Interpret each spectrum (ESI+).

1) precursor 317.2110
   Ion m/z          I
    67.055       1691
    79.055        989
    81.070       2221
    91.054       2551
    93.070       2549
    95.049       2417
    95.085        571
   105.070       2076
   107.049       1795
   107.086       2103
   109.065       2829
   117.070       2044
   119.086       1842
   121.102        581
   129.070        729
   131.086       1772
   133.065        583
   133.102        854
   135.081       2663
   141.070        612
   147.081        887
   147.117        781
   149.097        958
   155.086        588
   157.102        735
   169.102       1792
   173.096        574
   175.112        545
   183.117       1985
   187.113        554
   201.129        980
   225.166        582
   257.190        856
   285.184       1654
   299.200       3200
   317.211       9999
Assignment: Ion formula C20H29O3+; adduct and structure open. Estimated probability 1.00. Elutes at 6.0 min.
Annotated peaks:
m/z 317.211 precursor
m/z 299.200 C20H27O2+
m/z 285.184 C19H25O2+
m/z 257.190 C18H25O+
m/z 187.113 C13H15O+
m/z 183.117 C14H15+
m/z 175.112 C12H15O+
m/z 173.096 C12H13O+
m/z 169.102 C13H13+
m/z 157.102 C12H13+
m/z 155.086 C12H11+
m/z 149.097 C10H13O+
m/z 147.117 C11H15+
m/z 147.081 C10H11O+
m/z 141.070 C11H9+
m/z 135.081 C9H11O+
m/z 133.102 C10H13+
m/z 133.065 C9H9O+
m/z 131.086 C10H11+
m/z 129.070 C10H9+
m/z 121.102 C9H13+
m/z 119.086 C9H11+
m/z 117.070 C9H9+
m/z 109.065 C7H9O+
m/z 107.086 C8H11+
m/z 107.049 C7H7O+
m/z 105.070 C8H9+
m/z 95.085 C7H11+
m/z 95.049 C6H7O+
m/z 93.070 C7H9+
m/z 91.054 C7H7+
m/z 81.070 C6H9+
m/z 79.055 C6H7+
m/z 67.055 C5H7+
Ranked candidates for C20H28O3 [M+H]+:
Gestronol, CC(=O)C1(O)CCC2C3CCC4=CC(=O)CCC4C3CCC21C (12%)
19-nordeoxycorticosterone, CC12CCC3C4CCC(=O)C=C4CCC3C1CCC2C(=O)CO (3%)
something else (85%)

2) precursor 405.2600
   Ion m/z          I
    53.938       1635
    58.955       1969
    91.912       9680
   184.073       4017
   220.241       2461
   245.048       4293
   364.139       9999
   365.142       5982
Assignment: Unknown. Elutes at 6.0 min.

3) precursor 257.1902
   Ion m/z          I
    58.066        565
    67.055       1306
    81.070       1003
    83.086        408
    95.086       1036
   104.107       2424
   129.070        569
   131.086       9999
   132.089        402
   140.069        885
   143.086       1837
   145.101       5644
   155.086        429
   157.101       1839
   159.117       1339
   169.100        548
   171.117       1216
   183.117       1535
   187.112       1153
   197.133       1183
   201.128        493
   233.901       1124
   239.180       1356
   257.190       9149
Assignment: Ion formula C18H25O+; adduct and structure open. Estimated probability 0.99. Elutes at 6.0 min.
Annotated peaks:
m/z 257.190 precursor
m/z 239.180 C18H23+
m/z 201.128 C14H17O+
m/z 197.133 C15H17+
m/z 187.112 C13H15O+
m/z 183.117 C14H15+
m/z 171.117 C13H15+
m/z 159.117 C12H15+
m/z 157.101 C12H13+
m/z 155.086 C12H11+
m/z 145.101 C11H13+
m/z 143.086 C11H11+
m/z 131.086 C10H11+
m/z 129.070 C10H9+
m/z 95.086 C7H11+
m/z 83.086 C6H11+
m/z 81.070 C6H9+
m/z 67.055 C5H7+

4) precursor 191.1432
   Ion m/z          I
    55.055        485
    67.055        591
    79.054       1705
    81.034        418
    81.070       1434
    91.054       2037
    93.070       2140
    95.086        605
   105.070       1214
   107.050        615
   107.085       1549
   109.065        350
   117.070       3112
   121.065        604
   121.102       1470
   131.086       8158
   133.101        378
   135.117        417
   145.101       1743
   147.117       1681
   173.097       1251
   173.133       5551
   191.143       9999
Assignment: Ion formula C13H19O+; adduct and structure open. Estimated probability 1.00. Elutes at 6.0 min.
Annotated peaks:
m/z 191.143 precursor
m/z 173.133 C13H17+
m/z 147.117 C11H15+
m/z 145.101 C11H13+
m/z 135.117 C10H15+
m/z 133.101 C10H13+
m/z 131.086 C10H11+
m/z 121.102 C9H13+
m/z 121.065 C8H9O+
m/z 117.070 C9H9+
m/z 109.065 C7H9O+
m/z 107.085 C8H11+
m/z 107.050 C7H7O+
m/z 105.070 C8H9+
m/z 95.086 C7H11+
m/z 93.070 C7H9+
m/z 91.054 C7H7+
m/z 81.070 C6H9+
m/z 81.034 C5H5O+
m/z 79.054 C6H7+
m/z 67.055 C5H7+
m/z 55.055 C4H7+

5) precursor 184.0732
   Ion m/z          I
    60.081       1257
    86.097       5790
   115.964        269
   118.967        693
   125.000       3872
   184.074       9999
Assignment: Ion formula C5H15NO4P+; adduct and structure open. Estimated probability 1.00. Elutes at 6.1 min.
Annotated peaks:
m/z 184.074 precursor
m/z 125.000 C2H6O4P+
m/z 86.097 C5H12N+
m/z 60.081 C3H10N+

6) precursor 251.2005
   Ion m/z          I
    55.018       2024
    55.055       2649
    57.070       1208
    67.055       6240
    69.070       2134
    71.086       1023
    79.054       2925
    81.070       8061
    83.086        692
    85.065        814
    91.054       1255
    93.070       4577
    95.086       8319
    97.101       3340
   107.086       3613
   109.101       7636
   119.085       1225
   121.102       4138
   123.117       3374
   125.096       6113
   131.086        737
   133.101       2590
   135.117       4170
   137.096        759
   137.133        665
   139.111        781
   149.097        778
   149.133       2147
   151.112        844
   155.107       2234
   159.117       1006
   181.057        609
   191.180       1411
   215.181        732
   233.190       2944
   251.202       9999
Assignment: Ion formula C16H27O2+; adduct and structure open. Estimated probability 1.00. Elutes at 6.1 min.
Annotated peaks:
m/z 251.202 precursor
m/z 233.190 C16H25O+
m/z 191.180 C14H23+
m/z 155.107 C9H15O2+
m/z 151.112 C10H15O+
m/z 149.133 C11H17+
m/z 149.097 C10H13O+
m/z 139.111 C9H15O+
m/z 137.133 C10H17+
m/z 137.096 C9H13O+
m/z 135.117 C10H15+
m/z 133.101 C10H13+
m/z 131.086 C10H11+
m/z 125.096 C8H13O+
m/z 123.117 C9H15+
m/z 121.102 C9H13+
m/z 119.085 C9H11+
m/z 109.101 C8H13+
m/z 107.086 C8H11+
m/z 97.101 C7H13+
m/z 95.086 C7H11+
m/z 93.070 C7H9+
m/z 91.054 C7H7+
m/z 85.065 C5H9O+
m/z 83.086 C6H11+
m/z 81.070 C6H9+
m/z 79.054 C6H7+
m/z 71.086 C5H11+
m/z 69.070 C5H9+
m/z 67.055 C5H7+
m/z 57.070 C4H9+
m/z 55.055 C4H7+
m/z 55.018 C3H3O+

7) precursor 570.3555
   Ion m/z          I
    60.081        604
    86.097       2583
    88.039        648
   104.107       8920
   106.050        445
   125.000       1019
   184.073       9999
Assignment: [M+H]+ of LPC 22:5, C30H52NO7P (rule-based lipid annotation). Elutes at 6.2 min.
Annotated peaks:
m/z 184.073 C5H15NO4P+
m/z 125.000 C2H6O4P+
m/z 106.050 C3H8NO3+
m/z 104.107 C5H14NO+
m/z 88.039 C3H6NO2+
m/z 86.097 C5H12N+
m/z 60.081 C3H10N+

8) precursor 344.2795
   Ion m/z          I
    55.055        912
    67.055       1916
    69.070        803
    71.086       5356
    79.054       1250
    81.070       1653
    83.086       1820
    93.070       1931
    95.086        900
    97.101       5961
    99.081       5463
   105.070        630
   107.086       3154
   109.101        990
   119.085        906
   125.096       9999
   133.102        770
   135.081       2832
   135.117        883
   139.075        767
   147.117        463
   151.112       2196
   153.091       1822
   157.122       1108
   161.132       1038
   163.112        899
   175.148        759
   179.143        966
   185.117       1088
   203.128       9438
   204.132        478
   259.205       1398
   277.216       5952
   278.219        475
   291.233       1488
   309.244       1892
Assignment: Ion formula C19H38NO4+; adduct and structure open. Class: Fatty Acyls. Estimated probability 0.97. Elutes at 6.2 min.
Annotated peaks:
m/z 309.244 C19H33O3+
m/z 291.233 C19H31O2+
m/z 277.216 C18H29O2+
m/z 259.205 C18H27O+
m/z 203.128 C10H19O4+
m/z 185.117 C10H17O3+
m/z 179.143 C12H19O+
m/z 175.148 C13H19+
m/z 163.112 C11H15O+
m/z 161.132 C12H17+
m/z 157.122 C9H17O2+
m/z 153.091 C9H13O2+
m/z 151.112 C10H15O+
m/z 147.117 C11H15+
m/z 139.075 C8H11O2+
m/z 135.117 C10H15+
m/z 135.081 C9H11O+
m/z 133.102 C10H13+
m/z 125.096 C8H13O+
m/z 119.085 C9H11+
m/z 109.101 C8H13+
m/z 107.086 C8H11+
m/z 105.070 C8H9+
m/z 99.081 C6H11O+
m/z 97.101 C7H13+
m/z 95.086 C7H11+
m/z 93.070 C7H9+
m/z 83.086 C6H11+
m/z 81.070 C6H9+
m/z 79.054 C6H7+
m/z 71.086 C5H11+
m/z 69.070 C5H9+
m/z 67.055 C5H7+
m/z 55.055 C4H7+

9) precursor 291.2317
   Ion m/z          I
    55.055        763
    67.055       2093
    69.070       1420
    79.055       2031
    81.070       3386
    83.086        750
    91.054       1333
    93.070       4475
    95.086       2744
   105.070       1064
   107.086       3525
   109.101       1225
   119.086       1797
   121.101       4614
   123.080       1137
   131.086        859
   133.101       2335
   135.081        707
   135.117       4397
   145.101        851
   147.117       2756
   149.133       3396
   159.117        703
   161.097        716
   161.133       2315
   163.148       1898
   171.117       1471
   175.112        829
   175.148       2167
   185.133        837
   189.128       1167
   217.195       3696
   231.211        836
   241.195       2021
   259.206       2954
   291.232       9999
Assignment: Ion formula C19H31O2+; adduct and structure open. Estimated probability 1.00. Elutes at 6.2 min.
Annotated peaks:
m/z 291.232 precursor
m/z 259.206 C18H27O+
m/z 241.195 C18H25+
m/z 231.211 C17H27+
m/z 217.195 C16H25+
m/z 189.128 C13H17O+
m/z 175.148 C13H19+
m/z 175.112 C12H15O+
m/z 163.148 C12H19+
m/z 161.133 C12H17+
m/z 161.097 C11H13O+
m/z 159.117 C12H15+
m/z 149.133 C11H17+
m/z 147.117 C11H15+
m/z 145.101 C11H13+
m/z 135.117 C10H15+
m/z 135.081 C9H11O+
m/z 133.101 C10H13+
m/z 131.086 C10H11+
m/z 123.080 C8H11O+
m/z 121.101 C9H13+
m/z 119.086 C9H11+
m/z 109.101 C8H13+
m/z 107.086 C8H11+
m/z 105.070 C8H9+
m/z 95.086 C7H11+
m/z 93.070 C7H9+
m/z 91.054 C7H7+
m/z 83.086 C6H11+
m/z 81.070 C6H9+
m/z 79.055 C6H7+
m/z 69.070 C5H9+
m/z 67.055 C5H7+
m/z 55.055 C4H7+

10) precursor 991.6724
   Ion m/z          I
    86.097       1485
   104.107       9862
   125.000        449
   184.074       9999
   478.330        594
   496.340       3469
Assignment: Ion formula C48H101N2O14P2+; adduct and structure open. Estimated probability 0.98. Elutes at 6.2 min.
Annotated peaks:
m/z 496.340 C24H51NO7P+
m/z 478.330 C24H49NO6P+
m/z 184.074 C5H15NO4P+
m/z 125.000 C2H6O4P+
m/z 104.107 C5H14NO+
m/z 86.097 C5H12N+

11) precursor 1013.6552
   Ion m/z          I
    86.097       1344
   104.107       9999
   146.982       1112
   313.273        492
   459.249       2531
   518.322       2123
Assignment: Ion formula C48H100N2NaO14P2+; adduct and structure open. Estimated probability 0.99. Elutes at 6.2 min.
Annotated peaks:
m/z 518.322 C24H50NNaO7P+
m/z 146.982 C2H5NaO4P+
m/z 104.107 C5H14NO+
m/z 86.097 C5H12N+

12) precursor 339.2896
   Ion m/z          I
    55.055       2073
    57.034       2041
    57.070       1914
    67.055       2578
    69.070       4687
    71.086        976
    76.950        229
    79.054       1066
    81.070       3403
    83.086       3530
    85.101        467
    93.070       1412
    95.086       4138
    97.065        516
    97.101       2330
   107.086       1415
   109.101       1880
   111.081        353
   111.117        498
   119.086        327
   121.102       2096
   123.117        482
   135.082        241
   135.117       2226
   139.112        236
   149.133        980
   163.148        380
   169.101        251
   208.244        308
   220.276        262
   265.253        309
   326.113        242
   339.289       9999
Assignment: C21H39O3+; most likely C21H40O4 as [M+H-H2O]+. No structure assigned. Estimated probability 0.98. Elutes at 6.2 min.
Annotated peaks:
m/z 339.289 precursor
m/z 265.253 C18H33O+
m/z 163.148 C12H19+
m/z 149.133 C11H17+
m/z 139.112 C9H15O+
m/z 135.117 C10H15+
m/z 123.117 C9H15+
m/z 121.102 C9H13+
m/z 119.086 C9H11+
m/z 111.117 C8H15+
m/z 111.081 C7H11O+
m/z 109.101 C8H13+
m/z 107.086 C8H11+
m/z 97.101 C7H13+
m/z 97.065 C6H9O+
m/z 95.086 C7H11+
m/z 93.070 C7H9+
m/z 85.101 C6H13+
m/z 83.086 C6H11+
m/z 81.070 C6H9+
m/z 79.054 C6H7+
m/z 71.086 C5H11+
m/z 69.070 C5H9+
m/z 67.055 C5H7+
m/z 57.070 C4H9+
m/z 57.034 C3H5O+
m/z 55.055 C4H7+

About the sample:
Source: Mus musculus
Instrument: Q Exactive
Preparation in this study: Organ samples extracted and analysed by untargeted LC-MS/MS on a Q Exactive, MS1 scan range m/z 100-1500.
This injection: sex: female; material: heart
Data set: ABX 3D Mouse Plates 22-28
Keywords: 3DMouse
Accession: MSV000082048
